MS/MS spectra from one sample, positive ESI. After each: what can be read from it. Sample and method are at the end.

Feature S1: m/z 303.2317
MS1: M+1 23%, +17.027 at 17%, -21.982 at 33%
57.0699:4[C4H9+] 69.0057:3 69.0696:3[C5H9+] 89.9842:3 95.0852:22[C7H11+] 109.1013:4[C8H13+] 123.1168:4[C9H15+] 173.0959:3[C12H13O+] 216.9648:3 303.2315:100[C20H31O2+ precursor]
Annotation?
Composition C20H31O2+; not identified further. RT 224 s. CE 30.

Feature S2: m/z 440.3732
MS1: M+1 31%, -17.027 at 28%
60.0808:15[C3H10N+] 69.0698:19[C5H9+] 81.0702:14[C6H9+] 83.0858:28[C6H11+] 85.0282:46[C4H5O2+] 88.1120:20[C5H14N+] 95.0854:33[C7H11+] 97.1011:20[C7H13+] 109.1012:26[C8H13+] 117.0554:12 121.1011:15[C9H13+] 129.8522:12 135.1171:15[C10H15+] 149.1321:17[C11H17+] 159.0653:59[C7H11O4+] 265.2528:30[C18H33O+] 381.3008:46 440.3753:100[C26H50NO4+ precursor]
What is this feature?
Level 3: CAR 19:1 | C26H49NO4 | [M+H]+. RT 226 s. CE 30.

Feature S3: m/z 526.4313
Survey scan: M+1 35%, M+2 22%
88.1122:14 89.0595:100 93.0094:10 95.0467:10 102.1275:20 133.0855:97 175.1367:10 177.1121:27 184.0738:15 203.0763:9 217.1315:12 327.2013:42[C14H31O8+] 442.2855:12
Annotation?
C27H60NO8+; most likely C27H56O8 as [M+NH4]+. No structure assigned. RT 230 s. CE 30.
Candidates for C27H56O8 [M+NH4]+, with the chance of each: CCCCCCCCCCCCCOCCOCCOCCOCCOCCOCCOCCO: 19%; CCCCCCCCCCCC(C)OCCOCCOCCOCCOCCOCCOCCO (in silico): 10%; not listed: 71%

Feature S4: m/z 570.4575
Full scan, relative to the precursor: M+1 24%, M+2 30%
89.0595:100[C4H9O2+] 119.0855:27[C9H11+] 133.0857:89[C6H13O3+] 177.1127:40[C8H17O4+] 327.2899:12 371.2274:17[C16H35O9+] 538.7704:11
What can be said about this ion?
C29H64NO9+; most likely C29H60O9 as [M+NH4]+. No structure assigned. RT 224 s. CE 30.
Candidates for C29H60O9 [M+NH4]+, with the chance of each: CCCCCCCCCCCC(C)OCCOCCOCCOCCOCCOCCOCCOCCO: 26%; CCCCCCCCCCCCCOCCOCCOCCOCCOCCOCCOCCOCCO: 14%; CCCCCCCCCCC(CC)OCCOCCOCCOCCOCCOCCOCCOCCO (in silico): 4%; CCCCCCC(CCCCCC)OCCOCCOCCOCCOCCOCCOCCOCCO (in silico): 3%; not listed: 53%

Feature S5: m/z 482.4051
59.0605:14 88.1122:18 89.0594:93 94.1115:10 133.0859:100 177.1125:16 185.1293:30 188.2245:11 283.1743:46[C12H27O7+] 336.3273:28 371.3555:12
What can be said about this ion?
C25H56NO7+; most likely C25H52O7 as [M+NH4]+. No structure assigned. Class: Organooxygen compounds. RT 230 s. CE 30.
Candidates for C25H52O7 [M+NH4]+, with the chance of each: CCCCCCCCCCCCCOCCOCCOCCOCCOCCOCCO: 28%; CCCCCCCCCCCC(C)OCCOCCOCCOCCOCCOCCO (in silico): 6%; not listed: 66%

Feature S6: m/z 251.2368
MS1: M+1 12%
111.1167:100[C8H15+] 123.0797:72[C8H11O+] 236.8330:53
Best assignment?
Composition C17H31O+; not identified further. RT 231 s. CE 30.

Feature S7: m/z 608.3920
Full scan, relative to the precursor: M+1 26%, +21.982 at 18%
84.0806:4[C5H10N+] 184.0732:100[C5H15NO4P+] 467.3419:9 608.3909:5[C30H59NO9P+ precursor]
Identity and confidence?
Composition C30H59NO9P+; not identified further. Class: Glycerophospholipids. RT 225 s. CE 30.

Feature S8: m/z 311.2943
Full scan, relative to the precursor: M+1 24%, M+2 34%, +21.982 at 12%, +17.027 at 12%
52.0554:39 62.0600:58 69.0699:46[C5H9+] 95.0857:53[C7H11+] 109.1012:100[C8H13+] 123.1165:79[C9H15+] 137.1329:35[C10H17+] 149.1317:45[C11H17+] 211.7741:36 265.0191:36
Identity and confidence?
Composition C20H39O2+; not identified further. RT 225 s. CE 30.

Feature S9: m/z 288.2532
73.0807:10 88.0757:34[C4H10NO+] 106.0861:100[C4H12NO2+] 113.0590:11[C6H9O2+] 211.1254:11 215.1699:12 227.1997:22[C14H27O2+ loss of C2H7NO]
What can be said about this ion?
Lauryl diethanolamide, CCCCCCCCCCCC(=O)N(CCO)CCO or a close isomer (C16H33NO3, [M+H]+). Class: Fatty Acyls. RT 224 s. CE 30.
Candidates for C16H33NO3 [M+H]+, with the chance of each: Lauryl diethanolamide, CCCCCCCCCCCC(=O)N(CCO)CCO: 16%; not listed: 84%

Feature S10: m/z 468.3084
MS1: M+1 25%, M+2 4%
62.0600:13[C2H8NO+] 155.0100:5[C3H8O5P+] 296.2958:6 327.2893:100[C20H39O3+] 328.2936:6
Identity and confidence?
LPE 17:0, C22H46NO7P, [M+H]+; lysophosphatidylethanolamine by its class-specific fragments. RT 223 s. CE 30.

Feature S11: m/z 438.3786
88.1119:57 89.0598:100 123.1171:24[C9H15+] 133.0857:82 184.0733:23 239.1486:81[C10H23O6+] 314.2739:21
Identity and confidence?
Composition C23H52NO6+; not identified further. RT 231 s. CE 30.

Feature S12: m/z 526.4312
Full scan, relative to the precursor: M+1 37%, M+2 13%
59.9243:7 88.1121:19 89.0595:86 102.0913:22 133.0858:100 177.1124:23 201.1874:7 327.2013:28[C14H31O8+]
What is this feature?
Composition C27H60NO8+; not identified further. RT 223 s. CE 30.

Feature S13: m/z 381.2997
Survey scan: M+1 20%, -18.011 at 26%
57.0698:15[C4H9+] 61.9844:15 62.9055:13 67.0542:19[C5H7+] 69.0699:38[C5H9+] 81.0700:46[C6H9+] 83.0854:52[C6H11+] 95.0855:55[C7H11+] 97.1011:48[C7H13+] 109.1009:65[C8H13+] 121.1008:26[C9H13+] 123.1170:31[C9H15+] 135.1170:32[C10H15+] 265.2520:31[C18H33O+] 381.2981:100[C23H41O4+ precursor]
Best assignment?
Composition C23H41O4+; not identified further. Class: Glycerolipids. RT 228 s. CE 30.

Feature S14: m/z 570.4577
61.9986:12 88.1123:21 89.0596:93[C4H9O2+] 123.1169:22[C9H15+] 133.0857:100[C6H13O3+] 175.8281:10 177.1122:40[C8H17O4+] 202.1083:16 216.1226:19[C10H18NO4+] 371.2264:22[C16H35O9+]
Annotation?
Composition C29H64NO9+; not identified further. RT 230 s. CE 30.

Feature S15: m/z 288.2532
74.0443:15 76.0202:14 88.0756:57[C4H10NO+] 106.0861:100[C4H12NO2+] 227.1998:33[C14H27O2+ loss of C2H7NO]
Annotation?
Lauryl diethanolamide, CCCCCCCCCCCC(=O)N(CCO)CCO or a close isomer (C16H33NO3, [M+H]+). RT 232 s. CE 30.
Candidates for C16H33NO3 [M+H]+, with the chance of each: Lauryl diethanolamide, CCCCCCCCCCCC(=O)N(CCO)CCO: 16%; not listed: 84%

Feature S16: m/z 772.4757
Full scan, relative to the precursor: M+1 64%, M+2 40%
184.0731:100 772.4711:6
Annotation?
No annotation. RT 224 s. CE 30.

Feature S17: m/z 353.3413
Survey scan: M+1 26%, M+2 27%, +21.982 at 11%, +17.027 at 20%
57.0698:29[C4H9+] 69.0698:62[C5H9+] 83.0853:68[C6H11+] 95.0853:38[C7H11+] 97.1012:100[C7H13+] 106.8828:31 109.1008:53[C8H13+] 111.1163:49[C8H15+] 137.1330:34[C10H17+] 141.1269:38[C9H17O+] 221.1186:36
Which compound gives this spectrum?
Composition C23H45O2+; not identified further. RT 233 s. CE 30.

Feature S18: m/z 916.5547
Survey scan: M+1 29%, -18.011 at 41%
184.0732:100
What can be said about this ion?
No confident match or formula. RT 224 s. CE 30.

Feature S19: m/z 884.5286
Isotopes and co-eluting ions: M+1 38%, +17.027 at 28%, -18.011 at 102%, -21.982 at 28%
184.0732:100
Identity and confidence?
Not annotated. RT 233 s. CE 30.

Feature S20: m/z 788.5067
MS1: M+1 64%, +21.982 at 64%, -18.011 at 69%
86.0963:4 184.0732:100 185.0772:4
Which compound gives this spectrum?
Not annotated. RT 235 s. CE 30.

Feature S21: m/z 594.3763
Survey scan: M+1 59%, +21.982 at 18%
68.9321:14 88.1118:28[C5H14N+] 102.1278:14[C6H16N+] 109.0999:13 123.1166:19[C9H15+] 184.0732:100[C5H15NO4P+] 219.2352:13 327.2883:88[C20H39O3+] 353.3071:16 392.2455:13 435.3461:24[C27H47O4+] 453.3557:21[C27H49O5+] 468.8829:16 594.3738:19[C29H57NO9P+ precursor]
Annotation?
Composition C29H57NO9P+; not identified further. RT 234 s. CE 30.

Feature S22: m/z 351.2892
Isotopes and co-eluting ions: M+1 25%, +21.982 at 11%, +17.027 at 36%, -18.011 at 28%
81.0698:47[C6H9+] 109.1013:85[C8H13+] 121.1017:60[C9H13+] 123.0803:53[C8H11O+] 123.1169:100[C9H15+] 135.1160:52[C10H15+] 197.0902:53 199.0861:52 219.2616:54 272.9559:61
Identity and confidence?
Composition C22H39O3+; not identified further. RT 235 s. CE 30.

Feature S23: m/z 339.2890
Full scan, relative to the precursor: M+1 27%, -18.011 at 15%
69.0699:18[C5H9+] 83.0855:37[C6H11+] 95.0854:50[C7H11+] 97.1009:23[C7H13+] 109.1011:31[C8H13+] 111.1168:20[C8H15+] 121.1018:20[C9H13+] 135.1167:27[C10H15+] 151.1482:27[C11H19+] 321.2741:17 339.2903:100[C21H39O3+ precursor]
Best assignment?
Composition C21H39O3+; not identified further. Possibly formed in the source. RT 227 s. CE 30.

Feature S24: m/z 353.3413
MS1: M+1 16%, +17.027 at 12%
69.0701:71[C5H9+] 83.0853:74[C6H11+] 86.1130:30 95.0852:61[C7H11+] 97.1009:64[C7H13+] 109.1013:72[C8H13+] 111.1168:86[C8H15+] 123.0804:38[C8H11O+] 123.1165:100[C9H15+] 137.1325:49[C10H17+] 151.1491:66 239.9160:25
What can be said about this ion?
C23H45O2+; most likely C23H44O2 as [M+H]+. No structure assigned. RT 223 s. CE 30.

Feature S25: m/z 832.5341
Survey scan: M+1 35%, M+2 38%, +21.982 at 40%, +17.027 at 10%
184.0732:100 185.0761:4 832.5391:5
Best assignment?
Unassigned. RT 224 s. CE 30.

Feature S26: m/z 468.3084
54.9413:12 88.1121:20[C5H14N+] 89.0597:38[C4H9O2+] 133.0861:44[C6H13O3+] 283.1732:29 327.2883:63[C20H39O3+] 343.2248:100[C15H36O6P+] 421.7858:12
What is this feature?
Composition C22H47NO7P+; not identified further. RT 229 s. CE 30.

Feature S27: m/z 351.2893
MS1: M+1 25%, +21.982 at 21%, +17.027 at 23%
69.0700:78[C5H9+] 71.0857:41[C5H11+] 75.0918:47 109.1014:78[C8H13+] 111.1165:100[C8H15+] 115.9497:48 123.1163:91[C9H15+] 137.1322:90[C10H17+] 139.1117:47[C9H15O+] 181.1593:50[C12H21O+] 273.3150:44 309.7090:41 340.7956:39
Identity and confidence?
Composition C22H39O3+; not identified further. RT 228 s. CE 30.
Candidates for C22H38O3 [M+H]+, with the chance of each: 3-[(E)-octadec-1-enyl]oxolane-2,5-dione, CCCCCCCCCCCCCCCCC=CC1CC(=O)OC1=O: 19%; 3-octadecylideneoxolane-2,5-dione, CCCCCCCCCCCCCCCCCC=C1CC(=O)OC1=O: 12%; Tornabeatin A, CCCCCCC=CCCCCCCCC=C1CC(C)(CO)OC1=O: 8%; not listed: 61%

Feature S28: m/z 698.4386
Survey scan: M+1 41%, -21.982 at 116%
86.0966:5[C5H12N+] 184.0732:100 515.3647:7[C32H52O3P+] 698.4332:7[C35H66NNaO9P+ precursor]
Which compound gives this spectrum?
Composition C35H66NNaO9P+; not identified further. Class: Glycerophospholipids. This ion alone may not settle the call. RT 231 s. CE 30.

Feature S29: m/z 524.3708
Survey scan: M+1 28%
104.1071:7[C5H14NO+] 184.0732:100[C5H15NO4P+] 524.3723:5[C26H55NO7P+ precursor]
Annotation?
lysophosphatidylcholine; LPC 18:0; C26H54NO7P; [M+H]+. RT 232 s. CE 30.

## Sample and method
Acquired on: Thermo Orbitrap ID-X Tribrid
Sample: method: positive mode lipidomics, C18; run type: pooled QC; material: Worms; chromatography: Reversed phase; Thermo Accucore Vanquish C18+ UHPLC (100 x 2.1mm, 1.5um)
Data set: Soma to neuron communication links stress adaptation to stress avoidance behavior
